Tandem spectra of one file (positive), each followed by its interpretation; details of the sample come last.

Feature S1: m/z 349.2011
81.0700 65 C6H9+
83.0857 48 C6H11+
89.0598 81
93.0700 67 C7H9+
95.0856 78 C7H11+
97.1012 60 C7H13+
105.0699 43 C8H9+
107.0856 59 C8H11+
109.0648 44 C7H9O+
109.1012 61 C8H13+
111.1169 32 C8H15+
119.0855 57 C9H11+
121.1012 47 C9H13+
123.0804 32 C8H11O+
131.0490 52 C9H7O+
133.1012 66 C10H13+
135.0802 36 C9H11O+
145.1010 45 C11H13+
147.1170 31 C11H15+
151.0757 34 C9H11O2+
157.1016 34 C12H13+
159.1171 50 C12H15+
161.0960 36 C11H13O+
163.1120 39 C11H15O+
171.1166 35 C13H15+
173.0959 37 C12H13O+
173.1326 36 C13H17+
187.1121 30 C13H15O+
271.1704 40
285.1844 70 C19H25O2+ loss of CH2O2 + H2O
303.1966 38
313.1812 64
314.1825 40
331.1915 100 C20H27O4+ loss of H2O
332.1934 68
349.1998 91 precursor
ID: Ion C20H29O5+, likely [M+H]+ of C20H28O5; structure open. RT = 9.5 min

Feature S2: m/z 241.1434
79.0543 6 C6H7+
81.0701 14 C6H9+
83.0857 7 C6H11+
85.0650 9 C5H9O+
93.0699 15 C7H9+
95.0492 18 C6H7O+
95.0855 19 C7H11+
97.0648 8 C6H9O+
105.0697 6 C8H9+
107.0855 16 C8H11+
109.0646 6 C7H9O+
109.1013 14 C8H13+
119.0858 8 C9H11+
121.1012 100 C9H13+
123.1169 8 C9H15+
131.0857 13 C10H11+
135.0804 8 C9H11O+
135.1169 12 C10H15+
147.1165 6 C11H15+ loss of C2H6O4
149.0962 34 C10H13O+ loss of C3H8O3
149.1321 6 C11H17+ loss of C2H4O4
153.0544 9 C8H9O3+ loss of C5H12O
153.0906 6 C9H13O2+ loss of C4H8O2
157.1012 6 C12H13+ loss of CH8O4
165.1271 11 C11H17O+ loss of C2H4O3
177.0910 45 C11H13O2+ loss of C2H8O2
181.0872 9
181.1221 30 C11H17O2+ loss of C2H4O2
191.1066 18 C12H15O2+ loss of CH6O2
191.1794 9
195.1163 6
199.1115 7
205.1583 6
209.1171 15 C12H17O3+ loss of CH4O
223.1113 12
223.1692 21
ID: Ion C13H21O4+, likely [M+H]+ of C13H20O4; structure open. RT = 9.5 min

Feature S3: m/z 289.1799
81.0701 21 C6H9+
83.0493 14 C5H7O+
93.0697 15 C7H9+
95.0856 24 C7H11+
105.0699 16 C8H9+
107.0856 19 C8H11+
109.0649 18 C7H9O+
109.1014 18 C8H13+
119.0855 23 C9H11+
121.1014 20 C9H13+
133.1013 21 C10H13+
145.1012 25 C11H13+
147.1171 15 C11H15+
149.0595 15 C9H9O2+
151.0753 15 C9H11O2+
157.1013 17 C12H13+
159.1168 19 C12H15+
169.1017 17 C13H13+
171.1168 41 C13H15+
173.0963 16 C12H13O+
173.1326 17 C13H17+
183.1167 22 C14H15+
185.1325 17 C14H17+
187.1120 21 C13H15O+
187.1482 14 C14H19+
189.1275 16 C13H17O+
211.1485 16 C16H19+ loss of C2H6O3
215.1071 16 C14H15O2+ loss of C4H10O
225.1639 18 C17H21+ loss of CH2O2 + H2O
229.1225 21 C15H17O2+ loss of C3H8O
229.1584 34 C16H21O+ loss of C2H4O2
243.1749 25 C17H23O+ loss of CH2O2
253.1590 16 C18H21O+ loss of 2 H2O
271.1333 32
271.1693 65 C18H23O2+ loss of H2O
289.1800 100 precursor
ID: Composition C18H25O3+; not identified further. RT = 9.5 min

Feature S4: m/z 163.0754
89.0599 3
91.0543 3
95.0492 4 C6H7O+ loss of C4H4O
105.0336 100 C7H5O+ loss of C3H6O
105.0699 4
107.0855 10 C8H11+ loss of C2O2
117.0699 3
121.1014 5
135.0806 6 C9H11O+ loss of CO
145.0648 4
145.1010 5
163.0753 38 precursor
ID: Composition C10H11O2+; not identified further. RT = 9.5 min

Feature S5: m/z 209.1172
81.0702 6 C6H9+
83.0858 6 C6H11+
91.0543 5 C7H7+
93.0699 12 C7H9+
95.0492 4 C6H7O+
95.0856 13 C7H11+
99.0441 6 C5H7O2+
105.0700 5 C8H9+
107.0855 18 C8H11+
109.0650 5 C7H9O+
109.1012 8 C8H13+
117.0700 5 C9H9+ loss of C3H8O3
119.0854 4
121.0647 5 C8H9O+ loss of C4H8O2
121.1012 46 C9H13+ loss of C3H4O3
123.1166 5 C9H15+ loss of C3H2O3
125.0960 9 C8H13O+ loss of C4H4O2
131.0856 12 C10H11+ loss of C2H6O3
133.1011 10 C10H13+ loss of C2H4O3
135.0805 21 C9H11O+ loss of C3H6O2
135.1168 10 C10H15+ loss of C2H2O3
139.0749 4
145.1016 4 C11H13+ loss of CH2O2 + H2O
149.0962 100 C10H13O+ loss of C2H4O2
149.1325 7
153.0914 8 C9H13O2+ loss of C3H4O
153.1275 10 C10H17O+ loss of C2O2
163.0756 6 C10H11O2+ loss of C2H6O
163.1120 5 C11H15O+ loss of CH2O2
163.1482 4
165.1279 4 C11H17O+ loss of CO2
173.1326 7
177.0910 63 C11H13O2+ loss of CH4O
191.1064 12 C12H15O2+ loss of H2O
191.1428 9
209.1166 18 precursor
ID: Composition C12H17O3+; not identified further. May be an in-source fragment of S2. RT = 9.6 min

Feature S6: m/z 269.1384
79.0543 5 C6H7+
81.0701 13 C6H9+
83.0858 5 C6H11+
93.0699 14 C7H9+
95.0856 17 C7H11+
97.0647 6 C6H9O+
105.0700 7 C8H9+
107.0855 31 C8H11+
109.1012 14 C8H13+
111.0806 5 C7H11O+
119.0856 6 C9H11+
121.1012 60 C9H13+
123.0802 5 C8H11O+
123.1169 5 C9H15+
131.0855 9 C10H11+
133.1014 6 C10H13+
135.0804 18 C9H11O+
135.1166 10 C10H15+
145.1013 5 C11H13+
149.0962 100 C10H13O+
153.0911 5 C9H13O2+
159.1170 5 C12H15+
163.0754 11 C10H11O2+
175.1483 8
177.0910 66 C11H13O2+ loss of C3H8O3
181.1222 15 C11H17O2+ loss of C3H4O3
191.1068 14 C12H15O2+ loss of C2H6O3
209.1169 47 C12H17O3+ loss of C2H4O2
223.1134 5
223.1484 5
227.1435 5
237.1118 15 C13H17O4+ loss of CH4O
241.1419 7
251.1067 8
251.1454 7
251.2007 65
ID: Composition C14H21O5+; not identified further. RT = 9.6 min

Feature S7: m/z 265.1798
81.0700 8 C6H9+
93.0699 6 C7H9+
95.0857 9 C7H11+
105.0698 8 C8H9+
107.0856 9 C8H11+
109.0649 10 C7H9O+
109.1012 9 C8H13+
119.0855 11 C9H11+
121.1013 8 C9H13+
123.0807 5 C8H11O+
131.0853 8 C10H11+
133.1010 6 C10H13+
135.0807 5 C9H11O+
135.1167 5 C10H15+
145.1012 26 C11H13+
147.1166 6 C11H15+
149.0961 6 C10H13O+
159.1169 23 C12H15+
163.0757 6 C10H11O2+
163.1115 5 C11H15O+
165.0912 6 C10H13O2+
173.1324 6 C13H17+ loss of C3H8O3
177.0914 7 C11H13O2+ loss of C5H12O
177.1277 4 C12H17O+ loss of C4H8O2
187.1120 5 C13H15O+ loss of C3H10O2
187.1479 5 C14H19+ loss of C2H6O3
191.1066 14 C12H15O2+ loss of C4H10O
201.1637 21 C15H21+ loss of CH2O2 + H2O
205.1221 11 C13H17O2+ loss of C3H8O
219.1381 38 C14H19O2+ loss of C2H6O
219.1731 11
229.1592 7 C16H21O+ loss of 2 H2O
237.1282 5
247.1324 6
247.1694 100 C16H23O2+ loss of H2O
265.1820 18 precursor
ID: Composition C16H25O3+; not identified further. RT = 9.6 min

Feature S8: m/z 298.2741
81.0701 98 C6H9+
83.0497 19 C5H7O+
83.0857 51 C6H11+
85.1015 18 C6H13+
93.0700 40 C7H9+
95.0856 100 C7H11+
97.1012 47 C7H13+
105.0337 23
107.0857 38 C8H11+
109.0649 20 C7H9O+
109.1014 59 C8H13+
111.0446 23 C6H7O2+
111.1173 18 C8H15+
119.0857 41 C9H11+
121.1013 40 C9H13+
123.0808 19 C8H11O+
123.1168 42 C9H15+
133.1012 42 C10H13+
135.1168 44 C10H15+
144.1023 31 C7H14NO2+
147.1174 25 C11H15+
149.1331 18 C11H17+
161.1333 22 C12H17+
163.0753 51
163.1118 49 C11H15O+
223.1701 23
235.1699 28
238.2533 18 C16H32N+ loss of C2H4O2
239.2367 61 C16H31O+ loss of C2H5NO
245.2277 29
263.1646 30
263.2021 36
263.2377 33 C18H31O+ loss of H2O + NH3
280.2653 43
281.1756 38
281.2125 19
ID: Composition C18H36NO2+; not identified further. RT = 9.6 min

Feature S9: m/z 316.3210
85.1013 2 C6H13+
88.0757 15
106.0863 23
255.2318 2
298.3100 1 C19H40NO+ loss of H2O
316.3212 100 precursor
ID: Composition C19H42NO2+; not identified further. RT = 9.7 min

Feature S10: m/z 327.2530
79.0544 15 C6H7+
81.0701 41 C6H9+
83.0857 10 C6H11+
85.1013 58 C6H13+
91.0541 9 C7H7+
93.0700 29 C7H9+
95.0856 43 C7H11+
97.0648 11 C6H9O+
97.1013 18 C7H13+
98.9842 23
99.0804 14 C6H11O+
105.0699 10 C8H9+
107.0856 27 C8H11+
109.1012 17 C8H13+
111.1168 10 C8H15+
113.0961 51 C7H13O+
119.0856 17 C9H11+
121.1012 73 C9H13+
131.0856 17 C10H11+
133.1012 14 C10H13+
135.1169 14 C10H15+
139.1118 64 C9H15O+
141.1273 15 C9H17O+
145.1011 10 C11H13+
147.1169 18 C11H15+
149.0961 26 C10H13O+
151.1119 11 C10H15O+
155.1068 25 C9H15O2+
165.1276 20 C11H17O+
167.1068 16 C10H15O2+
183.1380 32 C11H19O2+
217.1432 29 C11H21O4+
277.2164 100 C18H29O2+ loss of CH6O2
291.1946 9
295.2269 41 C18H31O3+ loss of CH4O
309.2430 41 C19H33O3+ loss of H2O
ID: Ion C19H35O4+, likely [M+H]+ of C19H34O4; structure open. Class: Fatty Acyls. RT = 9.7 min

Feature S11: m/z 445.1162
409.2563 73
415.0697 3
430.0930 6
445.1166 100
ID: No confident match or formula. RT = 9.9 min

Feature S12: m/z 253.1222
105.0334 6 C7H5O+
175.0752 89 C11H11O2+ loss of C6H6
207.0803 11 C15H11O+ loss of C2H6O
220.0881 5
235.1116 100 C17H15O+ loss of H2O
253.1221 65 precursor
ID: Ion C17H17O2+, likely [M+H]+ of C17H16O2; structure open. RT = 9.9 min

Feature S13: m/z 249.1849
81.0700 4 C6H9+
83.0857 2 C6H11+
93.0699 2 C7H9+
95.0855 6 C7H11+
105.0699 2 C8H9+
107.0855 8 C8H11+
109.1012 4 C8H13+
119.0855 4 C9H11+
121.1011 5 C9H13+
123.1167 2 C9H15+
133.1012 11 C10H13+
135.1167 3 C10H15+
145.1012 3 C11H13+
147.1168 10 C11H15+
149.1328 3 C11H17+
157.1012 3
161.0962 2 C11H13O+ loss of C5H12O
161.1325 7 C12H17+ loss of C4H8O2
163.1481 14 C12H19+ loss of C4H6O2
165.1274 7 C11H17O+ loss of C5H8O
171.1169 7 C13H15+ loss of C3H10O2
173.1325 11 C13H17+ loss of C3H8O2
177.1638 7 C13H21+ loss of C3H4O2
179.1432 2 C12H19O+ loss of C4H6O
185.1324 2 C14H17+ loss of C2H8O2
189.1275 2 C13H17O+ loss of C3H8O
189.1637 10 C14H21+ loss of C2H4O2
198.1400 2
203.1795 13 C15H23+ loss of CH2O2
207.1744 9 C14H23O+ loss of C2H2O
213.1638 36 C16H21+ loss of 2 H2O
217.1227 2
221.1326 7
221.1902 7 C15H25O+ loss of CO
231.1745 21 C16H23O+ loss of H2O
249.1849 100 precursor
ID: Ion C16H25O2+, likely [M+H]+ of C16H24O2; structure open. RT = 10.0 min

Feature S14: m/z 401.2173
81.0699 7 C6H9+
83.0492 11 C5H7O+
95.0857 10 C7H11+
101.0598 32 C5H9O2+
105.0699 7 C8H9+
107.0856 10 C8H11+
109.1012 7 C8H13+
111.0441 65 C6H7O2+
119.0859 8 C9H11+
121.1015 8 C9H13+
129.0546 67 C6H9O3+
131.0863 7 C10H11+
147.0652 30 C6H11O4+
147.1171 8 C11H15+
157.0133 11 C6H5O5+
159.1164 7 C12H15+
161.1325 12 C12H17+
165.0911 7 C10H13O2+
171.1171 13 C13H15+
175.1114 8 C12H15O+
183.1018 29 C10H15O3+
189.1275 35 C13H17O+
199.1113 10 C14H15O+
201.1120 85 C10H17O4+
217.1225 100 C14H17O2+
231.1377 9
235.1314 10
245.1188 8
249.1484 59 C15H21O3+
255.1594 7 C14H23O4+
277.1436 68
281.1750 18 C16H25O4+
309.1694 13 C17H25O5+ loss of C3H8O3
341.1966 10 C18H29O6+ loss of C2H4O2
383.2198 8
384.1815 7
ID: Composition C20H33O8+; not identified further. RT = 10.0 min

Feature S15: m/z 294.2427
79.0544 37 C6H7+
81.0701 82 C6H9+
89.0598 43
91.0543 26 C7H7+
93.0700 69 C7H9+
95.0856 81 C7H11+
99.0805 84 C6H11O+
105.0700 34 C8H9+
107.0856 59 C8H11+
109.1013 56 C8H13+
119.0856 49 C9H11+
121.1012 68 C9H13+
123.1168 20 C9H15+
125.0961 28 C8H13O+
133.1012 58 C10H13+
135.1168 54 C10H15+
137.0960 23 C9H13O+
139.0753 21 C8H11O2+
145.1013 34 C11H13+
147.1169 31 C11H15+
149.1323 27 C11H17+
151.0972 36
151.1124 69 C10H15O+
159.1167 20 C12H15+
161.1326 74 C12H17+
163.1117 32 C11H15O+
175.1479 30 C13H19+
179.1429 49 C12H19O+
196.1694 46 C12H22NO+ loss of C6H10O
241.1952 36 C18H25+ loss of 2 H2O + NH3
259.1711 23
259.2055 53 C18H27O+ loss of H2O + NH3
276.2341 19
277.1818 21
277.2172 100 C18H29O2+ loss of NH3
294.2448 39 precursor
ID: Composition C18H32NO2+; not identified further. RT = 10.1 min

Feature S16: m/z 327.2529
79.0544 15 C6H7+
81.0701 36 C6H9+
83.0857 11 C6H11+
85.1013 88 C6H13+
91.0542 10 C7H7+
93.0699 32 C7H9+
95.0492 9 C6H7O+
95.0856 63 C7H11+
97.0649 13 C6H9O+
97.1012 14 C7H13+
99.0805 11 C6H11O+
105.0700 15 C8H9+
107.0856 26 C8H11+
109.1012 14 C8H13+
113.0961 87 C7H13O+
119.0856 14 C9H11+
121.1012 71 C9H13+
123.1168 9 C9H15+
125.0962 10 C8H13O+
131.0856 18 C10H11+
133.1013 13 C10H13+
135.1169 12 C10H15+
139.1118 56 C9H15O+
147.1169 27 C11H15+
149.0962 33 C10H13O+
155.1067 26 C9H15O2+
161.1327 9 C12H17+
165.1275 32 C11H17O+
167.1068 17 C10H15O2+
183.1381 34 C11H19O2+
185.1172 11 C10H17O3+
217.1434 19 C11H21O4+
259.2060 14 C18H27O+ loss of CH8O3
277.2164 100 C18H29O2+ loss of CH6O2
295.2269 25 C18H31O3+ loss of CH4O
309.2429 47 C19H33O3+ loss of H2O
ID: Ion C19H35O4+, likely [M+H]+ of C19H34O4; structure open. Class: Fatty Acyls. RT = 10.2 min

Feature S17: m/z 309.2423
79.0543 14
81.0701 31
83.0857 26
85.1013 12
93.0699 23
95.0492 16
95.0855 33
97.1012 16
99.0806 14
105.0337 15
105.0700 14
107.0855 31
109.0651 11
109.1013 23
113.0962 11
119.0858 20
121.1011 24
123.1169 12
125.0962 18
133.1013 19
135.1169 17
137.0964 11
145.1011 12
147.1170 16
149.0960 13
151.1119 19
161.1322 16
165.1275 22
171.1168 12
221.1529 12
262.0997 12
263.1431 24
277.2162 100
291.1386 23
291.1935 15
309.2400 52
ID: No confident match or formula. RT = 10.2 min

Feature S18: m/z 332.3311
91.0542 39 C7H7+
240.2686 26 C16H34N+ loss of C7H8
332.3311 100 precursor
ID: Composition C23H42N+; not identified further. Class: Benzene and substituted derivatives. RT = 10.2 min

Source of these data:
Source given for the study: environmental samples
Acquired on: Q Exactive
Study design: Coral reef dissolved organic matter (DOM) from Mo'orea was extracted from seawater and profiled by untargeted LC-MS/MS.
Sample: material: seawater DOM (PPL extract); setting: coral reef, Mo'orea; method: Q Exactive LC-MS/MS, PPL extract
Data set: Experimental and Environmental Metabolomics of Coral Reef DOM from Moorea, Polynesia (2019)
